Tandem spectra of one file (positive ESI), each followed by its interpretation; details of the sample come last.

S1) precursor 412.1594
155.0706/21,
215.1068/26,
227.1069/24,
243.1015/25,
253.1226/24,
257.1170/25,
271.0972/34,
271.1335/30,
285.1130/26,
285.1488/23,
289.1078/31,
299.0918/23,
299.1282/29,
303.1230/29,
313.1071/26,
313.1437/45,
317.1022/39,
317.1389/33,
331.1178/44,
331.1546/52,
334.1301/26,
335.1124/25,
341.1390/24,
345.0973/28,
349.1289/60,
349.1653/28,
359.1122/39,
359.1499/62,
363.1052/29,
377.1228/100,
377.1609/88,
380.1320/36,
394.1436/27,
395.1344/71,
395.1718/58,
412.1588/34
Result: The ion is C19H26NO9+. (p = 0.94). Elutes at 4.7 min.
Peak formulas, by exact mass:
  412.1588 = precursor
  395.1344 = C19H23O9+
  377.1228 = C19H21O8+
  359.1122 = C19H19O7+
  349.1289 = C18H21O7+
  345.0973 = C18H17O7+
  335.1124 = C17H19O7+
  334.1301 = C17H20NO6+
  331.1178 = C18H19O6+
  317.1389 = C18H21O5+
  317.1022 = C17H17O6+
  313.1071 = C18H17O5+
  303.1230 = C17H19O5+
  299.1282 = C18H19O4+
  299.0918 = C17H15O5+
  289.1078 = C16H17O5+
  285.1488 = C18H21O3+
  285.1130 = C17H17O4+
  271.1335 = C17H19O3+
  271.0972 = C16H15O4+
  257.1170 = C16H17O3+
  253.1226 = C17H17O2+
  243.1015 = C15H15O3+
  227.1069 = C15H15O2+
  215.1068 = C14H15O2+
  155.0706 = C8H11O3+

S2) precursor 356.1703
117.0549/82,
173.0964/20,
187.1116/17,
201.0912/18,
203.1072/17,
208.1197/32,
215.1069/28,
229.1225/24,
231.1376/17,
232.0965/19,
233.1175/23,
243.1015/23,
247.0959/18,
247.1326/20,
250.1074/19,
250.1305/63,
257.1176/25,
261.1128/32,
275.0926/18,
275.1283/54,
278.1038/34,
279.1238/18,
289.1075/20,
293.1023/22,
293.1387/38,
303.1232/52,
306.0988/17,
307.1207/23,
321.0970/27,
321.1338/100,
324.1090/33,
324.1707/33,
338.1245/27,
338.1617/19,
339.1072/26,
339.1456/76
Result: The ion is C17H26NO7+. (p = 1.00). Elutes at 4.7 min.
Peak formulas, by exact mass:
  339.1456 = C17H23O7+
  338.1617 = C17H24NO6+
  321.1338 = C17H21O6+
  303.1232 = C17H19O5+
  293.1387 = C16H21O5+
  293.1023 = C15H17O6+
  289.1075 = C16H17O5+
  279.1238 = C15H19O5+
  278.1038 = C14H16NO5+
  275.1283 = C16H19O4+
  275.0926 = C15H15O5+
  261.1128 = C15H17O4+
  257.1176 = C16H17O3+
  250.1074 = C13H16NO4+
  243.1015 = C15H15O3+
  233.1175 = C14H17O3+
  229.1225 = C15H17O2+
  215.1069 = C14H15O2+
  203.1072 = C13H15O2+
  187.1116 = C13H15O+
  173.0964 = C12H13O+
  117.0549 = C5H9O3+

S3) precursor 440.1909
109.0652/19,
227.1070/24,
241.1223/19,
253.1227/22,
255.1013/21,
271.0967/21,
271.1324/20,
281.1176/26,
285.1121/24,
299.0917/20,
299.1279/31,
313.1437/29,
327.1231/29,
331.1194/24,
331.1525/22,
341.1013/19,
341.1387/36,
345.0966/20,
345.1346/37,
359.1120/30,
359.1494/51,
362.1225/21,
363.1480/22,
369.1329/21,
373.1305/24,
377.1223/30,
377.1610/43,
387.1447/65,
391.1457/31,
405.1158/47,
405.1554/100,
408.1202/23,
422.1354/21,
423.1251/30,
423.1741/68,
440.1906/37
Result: C21H30NO9+; most likely C21H26O9 as [M+NH4]+. No structure assigned. (p = 0.93). Elutes at 4.7 min.
Peak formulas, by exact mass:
  440.1906 = precursor
  405.1554 = C21H25O8+
  387.1447 = C21H23O7+
  377.1610 = C20H25O7+
  373.1305 = C20H21O7+
  359.1494 = C20H23O6+
  345.1346 = C19H21O6+
  345.0966 = C18H17O7+
  341.1387 = C20H21O5+
  331.1194 = C18H19O6+
  327.1231 = C19H19O5+
  313.1437 = C19H21O4+
  299.1279 = C18H19O4+
  281.1176 = C18H17O3+
  241.1223 = C16H17O2+
  227.1070 = C15H15O2+
  109.0652 = C7H9O+

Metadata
Source given for the study: environmental samples
Mass spectrometer: Q Exactive
Preparation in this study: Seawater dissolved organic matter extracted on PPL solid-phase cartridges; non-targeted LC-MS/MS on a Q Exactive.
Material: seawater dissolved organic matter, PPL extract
Extract: PPL solid-phase extraction
Setting: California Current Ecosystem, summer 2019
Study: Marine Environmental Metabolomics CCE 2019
